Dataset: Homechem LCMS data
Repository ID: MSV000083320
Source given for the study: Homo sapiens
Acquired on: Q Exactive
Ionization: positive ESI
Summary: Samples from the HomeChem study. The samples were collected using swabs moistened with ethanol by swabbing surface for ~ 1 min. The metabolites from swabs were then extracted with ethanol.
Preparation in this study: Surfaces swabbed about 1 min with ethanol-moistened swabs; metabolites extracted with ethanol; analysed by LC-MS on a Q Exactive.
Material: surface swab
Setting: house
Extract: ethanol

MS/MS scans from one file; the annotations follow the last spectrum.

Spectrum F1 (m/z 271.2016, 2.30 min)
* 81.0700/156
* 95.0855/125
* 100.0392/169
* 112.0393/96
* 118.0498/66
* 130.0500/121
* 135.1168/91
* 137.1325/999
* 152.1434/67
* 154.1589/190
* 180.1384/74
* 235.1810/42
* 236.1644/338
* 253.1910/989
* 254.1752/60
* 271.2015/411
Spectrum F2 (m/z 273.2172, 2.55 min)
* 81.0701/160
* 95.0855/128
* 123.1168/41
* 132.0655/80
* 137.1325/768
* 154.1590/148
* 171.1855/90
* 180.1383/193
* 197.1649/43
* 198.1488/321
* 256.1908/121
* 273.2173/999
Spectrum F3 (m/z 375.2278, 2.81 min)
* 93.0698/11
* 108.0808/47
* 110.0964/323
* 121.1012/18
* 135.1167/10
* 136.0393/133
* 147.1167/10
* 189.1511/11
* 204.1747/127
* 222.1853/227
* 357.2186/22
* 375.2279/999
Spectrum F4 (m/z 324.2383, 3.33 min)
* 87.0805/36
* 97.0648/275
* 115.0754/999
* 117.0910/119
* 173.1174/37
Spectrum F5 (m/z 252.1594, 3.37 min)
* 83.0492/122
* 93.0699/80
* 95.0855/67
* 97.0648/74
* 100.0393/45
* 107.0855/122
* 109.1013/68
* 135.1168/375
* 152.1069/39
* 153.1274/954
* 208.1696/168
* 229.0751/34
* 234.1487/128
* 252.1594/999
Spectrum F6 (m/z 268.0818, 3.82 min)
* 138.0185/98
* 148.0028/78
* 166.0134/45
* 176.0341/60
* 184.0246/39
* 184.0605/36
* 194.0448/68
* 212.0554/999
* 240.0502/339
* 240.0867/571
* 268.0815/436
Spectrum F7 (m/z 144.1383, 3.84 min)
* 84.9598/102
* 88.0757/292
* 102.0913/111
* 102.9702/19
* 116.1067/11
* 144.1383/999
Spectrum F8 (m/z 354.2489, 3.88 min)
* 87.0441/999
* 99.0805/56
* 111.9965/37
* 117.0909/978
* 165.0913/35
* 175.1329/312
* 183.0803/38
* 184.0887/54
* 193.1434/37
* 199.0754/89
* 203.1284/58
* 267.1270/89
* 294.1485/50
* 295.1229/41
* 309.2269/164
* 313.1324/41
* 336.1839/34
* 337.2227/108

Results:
F1 (271.2016): Likely formula C14H26N2O3 ([M+H]+, ion C14H27N2O3+).
Fragment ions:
- 81.0700 C6H9+
- 95.0855 C7H11+
- 100.0392 C4H6NO2+
- 112.0393 C5H6NO2+
- 118.0498 C4H8NO3+
- 130.0500 C5H8NO3+
- 135.1168 C10H15+
- 137.1325 C10H17+
- 152.1434 C10H18N+
- 154.1589 C10H20N+
- 180.1384 C11H18NO+
- 235.1810 C14H23N2O+
- 236.1644 C14H22NO2+
- 253.1910 C14H25N2O2+
- 254.1752 C14H24NO3+
- 271.2015 precursor
F2 (273.2172): Likely formula C14H28N2O3 ([M+H]+, ion C14H29N2O3+).
Fragment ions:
- 81.0701 C6H9+
- 95.0855 C7H11+
- 123.1168 C9H15+
- 132.0655 C5H10NO3+
- 137.1325 C10H17+
- 154.1590 C10H20N+
- 171.1855 C10H23N2+
- 180.1383 C11H18NO+
- 197.1649 C11H21N2O+
- 198.1488 C11H20NO2+
- 256.1908 C14H26NO3+
- 273.2173 precursor
F3 (375.2278): Likely formula C21H30N2O4 ([M+H]+, ion C21H31N2O4+). Likely class: Benzene and substituted derivatives.
Fragment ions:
- 108.0808 C7H10N+
- 110.0964 C7H12N+
- 121.1012 C9H13+
- 136.0393 C7H6NO2+
- 204.1747 C14H22N+
- 222.1853 C14H24NO+
- 357.2186 C21H29N2O3+
- 375.2279 precursor
F4 (324.2383): Likely formula C15H30O6 ([M+NH4]+, ion C15H34NO6+).
Fragment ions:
- 97.0648 C6H9O+
- 115.0754 C6H11O2+
- 117.0910 C6H13O2+
F5 (252.1594): Likely formula C14H21NO3 ([M+H]+, ion C14H22NO3+).
Fragment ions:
- 83.0492 C5H7O+
- 93.0699 C7H9+
- 95.0855 C7H11+
- 97.0648 C6H9O+
- 100.0393 C4H6NO2+
- 107.0855 C8H11+
- 109.1013 C8H13+
- 135.1168 C10H15+
- 152.1069 C9H14NO+
- 153.1274 C10H17O+
- 208.1696 C13H22NO+
- 234.1487 C14H20NO2+
- 252.1594 precursor
F6 (268.0818): Likely formula C12H13NO6 ([M+H]+, ion C12H14NO6+).
Fragment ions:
- 138.0185 C6H4NO3+
- 166.0134 C7H4NO4+
- 176.0341 C9H6NO3+
- 194.0448 C9H8NO4+
- 212.0554 C9H10NO5+
- 240.0502 C10H10NO6+
- 240.0867 C11H14NO5+
- 268.0815 precursor
Candidates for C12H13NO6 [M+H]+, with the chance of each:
- CCOC(=O)c1cc(C(=O)O)nc(C(=O)OCC)c1 (in silico): 0.15
- other: 0.85
F7 (144.1383): Likely formula C8H17NO ([M+H]+, ion C8H18NO+). Likely class: Fatty Acyls.
Fragment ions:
- 88.0757 C4H10NO+
- 102.0913 C5H12NO+
- 144.1383 precursor
Candidates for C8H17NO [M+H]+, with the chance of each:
- Octanamide, CCCCCCCC(N)=O: 0.50
- other: 0.50
F8 (354.2489): Likely formula C16H32O7 ([M+NH4]+, ion C16H36NO7+).
Fragment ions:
- 87.0441 C4H7O2+
- 99.0805 C6H11O+
- 117.0909 C6H13O2+
- 175.1329 C9H19O3+
- 309.2269 C15H33O6+
- 337.2227 C16H33O7+
Candidates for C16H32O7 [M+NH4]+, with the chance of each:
- CC(O)COC(C)COC(C)COC(C)COC(C)COC=O (in silico): 0.08
- O=COCCCOCCCOCCCOCCCOCCCO (in silico): 0.06
- other: 0.86
